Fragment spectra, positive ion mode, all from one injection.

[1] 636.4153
> 89.060 (Intensität 100) [C4H9O2+]
> 133.086 (Intensität 75) [C6H13O3+]
> 177.112 (Intensität 27) [C8H17O4+]
> 636.417 (Intensität 20) [C28H62NO14+ precursor]
> 591.358 (Intensität 13) [C26H55O14+]
> 87.044 (Intensität 12) [C4H7O2+]
> 103.039 (Intensität 6) [C4H7O3+]
> 131.070 (Intensität 6) [C6H11O3+]
> 221.138 (Intensität 5) [C10H21O5+]
Best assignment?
C28H62NO14+; most likely C28H58O14 as [M+NH4]+. No structure assigned. It comes off at 3.3 min.
Ranked candidates for C28H58O14 [M+NH4]+: CCOCCOCCOCCOCCOCCOCCOCCOCCOCCOCCOCCOCCOCCO: 0.19; OCCOCCOCCOCCOCCOCCOCCCCOCCOCCOCCOCCOCCOCCO (in silico): 0.13; other: 0.68

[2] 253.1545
> 235.144 (Intensität 100) [C13H19N2O2+]
> 207.149 (Intensität 29) [C12H19N2O+]
> 253.154 (Intensität 12) [C13H21N2O3+ precursor]
> 236.147 (Intensität 7)
> 209.117 (Intensität 7) [C12H17O3+]
> 123.055 (Intensität 6) [C6H7N2O+]
> 111.055 (Intensität 5) [C5H7N2O+]
Annotation?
Ion formula C13H21N2O3+; adduct and structure open. It comes off at 3.3 min.

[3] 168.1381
> 168.138 (Intensität 100) [C10H18NO+ precursor]
> 56.050 (Intensität 28) [C3H6N+]
> 81.070 (Intensität 13) [C6H9+]
> 107.085 (Intensität 9) [C8H11+]
> 67.054 (Intensität 8) [C5H7+]
> 91.054 (Intensität 7) [C7H7+]
> 123.080 (Intensität 6) [C8H11O+]
> 133.101 (Intensität 6) [C10H13+]
> 109.065 (Intensität 6) [C7H9O+]
> 105.070 (Intensität 5) [C8H9+]
Best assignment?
Ion formula C10H18NO+; adduct and structure open. It comes off at 3.3 min.

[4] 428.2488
> 173.081 (Intensität 100) [C8H13O4+]
> 155.070 (Intensität 32) [C8H11O3+]
> 393.211 (Intensität 22) [C18H33O9+]
> 89.060 (Intensität 21) [C4H9O2+]
> 217.107 (Intensität 14) [C10H17O5+]
> 261.133 (Intensität 14)
> 133.086 (Intensität 12) [C6H13O3+]
> 283.175 (Intensität 11) [C12H27O7+]
> 111.044 (Intensität 10) [C6H7O2+]
> 305.159 (Intensität 8)
What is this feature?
C18H38NO10+; most likely C18H34O10 as [M+NH4]+. No structure assigned. It comes off at 3.3 min.
Ranked candidates for C18H34O10 [M+NH4]+: O=C(O)CCCCC(=O)OCCOCCOCCOCCOCCOCCO: 0.47; bis[2-[2-(2-hydroxyethoxy)ethoxy]ethyl] hexanedioate, O=C(CCCCC(=O)OCCOCCOCCO)OCCOCCOCCO: 0.03; other: 0.50

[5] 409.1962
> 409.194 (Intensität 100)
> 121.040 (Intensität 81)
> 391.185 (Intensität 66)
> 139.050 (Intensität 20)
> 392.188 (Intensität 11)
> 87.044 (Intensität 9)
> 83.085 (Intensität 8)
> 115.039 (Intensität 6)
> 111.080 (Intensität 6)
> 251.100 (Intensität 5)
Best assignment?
No annotation. It comes off at 3.3 min.

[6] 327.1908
> 137.060 (Intensität 100) [C8H9O2+]
> 172.133 (Intensität 87) [C9H18NO2+]
> 163.075 (Intensität 81) [C10H11O2+]
> 112.076 (Intensität 67) [C6H10NO+]
> 154.122 (Intensität 51) [C9H16NO+]
> 133.065 (Intensität 42) [C9H9O+]
> 130.086 (Intensität 37) [C6H12NO2+]
> 89.060 (Intensität 20) [C4H9O2+]
> 151.075 (Intensität 17) [C9H11O2+]
> 295.133 (Intensität 17)
Best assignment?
Best ion formula, uncertain: C16H27N2O5+. It comes off at 3.3 min.

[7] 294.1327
> 120.081 (Intensität 100) [C8H10N+]
> 248.128 (Intensität 25) [C14H18NO3+]
> 59.049 (Intensität 24) [C3H7O+]
> 166.086 (Intensität 19) [C9H12NO2+]
> 230.117 (Intensität 13) [C14H16NO2+]
> 101.060 (Intensität 13) [C5H9O2+]
> 294.136 (Intensität 10) [C15H20NO5+ precursor]
> 111.044 (Intensität 10) [C6H7O2+]
> 276.123 (Intensität 10) [C15H18NO4+]
> 103.075 (Intensität 9) [C5H11O2+]
Which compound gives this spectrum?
C15H20NO5+; most likely C15H19NO5 as [M+H]+. No structure assigned. Class: Carboxylic acids and derivatives. It comes off at 3.3 min.
Ranked candidates for C15H19NO5 [M+H]+: 6-[(1-carboxy-2-phenylethyl)amino]-6-oxohexanoic acid, O=C(O)CCCCC(=O)NC(Cc1ccccc1)C(=O)O (in silico): 0.22; other: 0.78

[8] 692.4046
> 89.060 (Intensität 100) [C4H9O2+]
> 133.086 (Intensität 63) [C6H13O3+]
> 87.044 (Intensität 35) [C4H7O2+]
> 99.044 (Intensität 25) [C5H7O2+]
> 177.112 (Intensität 17) [C8H17O4+]
> 155.070 (Intensität 17) [C8H11O3+]
> 675.380 (Intensität 15) [C30H59O16+]
> 111.044 (Intensität 14) [C6H7O2+]
> 69.034 (Intensität 11) [C4H5O+]
> 131.070 (Intensität 7) [C6H11O3+]
Which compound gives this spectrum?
C30H62NO16+; most likely C30H58O16 as [M+NH4]+. No structure assigned. It comes off at 3.4 min.

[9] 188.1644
> 135.117 (Intensität 100) [C10H15+]
> 153.127 (Intensität 97) [C10H17O+]
> 69.070 (Intensität 68) [C5H9+]
> 125.096 (Intensität 42)
> 97.101 (Intensität 36)
> 107.085 (Intensität 36) [C8H11+]
> 97.065 (Intensität 33) [C6H9O+]
> 170.154 (Intensität 31)
> 81.070 (Intensität 31) [C6H9+]
> 83.085 (Intensität 30) [C6H11+]
Best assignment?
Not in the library, but it fragments like 10-Hydroxydecanoic acid (O=C(O)CCCCCCCCCO) offset by -0.9840 = +HN -O. Ion C10H22NO2+, neutral C10H21NO2. Suggests O replaced by NH (such as acid to amide). Treat the relationship as a lead only. It comes off at 3.4 min.

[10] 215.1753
> 172.169 (Intensität 100) [C10H22NO+]
> 154.122 (Intensität 36) [C9H16NO+]
> 95.085 (Intensität 20) [C7H11+]
> 172.133 (Intensität 13) [C9H18NO2+]
> 81.070 (Intensität 11) [C6H9+]
> 198.149 (Intensität 11) [C11H20NO2+]
> 109.101 (Intensität 8) [C8H13+]
> 173.173 (Intensität 7)
> 56.050 (Intensität 6) [C3H6N+]
> 154.159 (Intensität 6) [C10H20N+]
What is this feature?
Best ion formula, uncertain: C11H23N2O2+. It comes off at 3.4 min.

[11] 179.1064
> 119.085 (Intensität 100) [C9H11+]
> 179.106 (Intensität 90) [C11H15O2+ precursor]
> 161.096 (Intensität 80) [C11H13O+]
> 133.101 (Intensität 50) [C10H13+]
> 147.044 (Intensität 38)
> 91.054 (Intensität 37) [C7H7+]
> 161.060 (Intensität 28)
> 105.070 (Intensität 26) [C8H9+]
> 143.085 (Intensität 20) [C11H11+]
> 79.054 (Intensität 18) [C6H7+]
What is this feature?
Ion formula C11H15O2+; adduct and structure open. It comes off at 3.4 min.

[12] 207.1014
> 207.101 (Intensität 100) [C12H15O3+ precursor]
> 161.096 (Intensität 74) [C11H13O+]
> 147.080 (Intensität 42) [C10H11O+]
> 189.091 (Intensität 34) [C12H13O2+]
> 149.096 (Intensität 30) [C10H13O+]
> 133.101 (Intensität 19) [C10H13+]
> 143.085 (Intensität 17) [C11H11+]
> 179.106 (Intensität 16) [C11H15O2+]
> 119.085 (Intensität 15) [C9H11+]
> 117.070 (Intensität 11) [C9H9+]
Which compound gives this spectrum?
Ion formula C12H15O3+; adduct and structure open. It comes off at 3.4 min.

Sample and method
Source given for the study: built environment
Instrument: Q Exactive
Method: C18 positive ESI Q Exactive Plus
Setting: research building
Material: metal surface swab
Surface location: door_handle_lab
Extract: 50% ethanol
Study: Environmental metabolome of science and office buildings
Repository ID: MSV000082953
